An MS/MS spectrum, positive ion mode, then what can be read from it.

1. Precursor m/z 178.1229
strong (>30%): 119.049 [C8H7O+ loss of C3H9N] 178.123 [C11H16NO+ (precursor)]
medium (5-30%): 58.066 [C3H8N+ loss of C8H8O] 69.070 [C5H9+ loss of C6H7NO] 70.065 [C4H8N+ loss of C7H8O] 72.081 [C4H10N+ loss of C7H6O] 84.081 [C5H10N+ loss of C6H6O] 86.096 [C5H12N+ loss of C6H4O] 88.022 91.054 [C7H7+ loss of C4H9NO] 110.071 120.054 120.081 [C8H10N+ loss of C3H6O] 129.102 130.086 147.113 172.953 174.985
weak (<5%): 67.055 [C5H7+ loss of C6H9NO] 116.072 132.046 155.975
Ion formula C11H16NO+; adduct and structure open. (p = 0.92). RT = 1.8 min.
Ranked candidates for C11H16NO [M]+: (2-formylphenyl)methyl-trimethylazanium, C[N+](C)(C)Cc1ccccc1C=O, p=9%; trimethyl(phenacyl)azanium, C[N+](C)(C)CC(=O)c1ccccc1, p=6%; something else, p=85%

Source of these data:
Organism or sample type: Mus musculus
Acquired on: Q-Exactive
Preparation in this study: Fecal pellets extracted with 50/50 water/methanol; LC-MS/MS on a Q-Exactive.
Treatment: room air control
Latitude and longitude as deposited: 32.84 N, 117.26 W
Genotype: LDLR knockout
Material: feces
Medium: high-fat diet
Time: collection 7
Extract: 50/50 water/methanol
Dose: 6 weeks
Cage: 8
Setting: On counter
Study: Mouse Fecal Metabolites
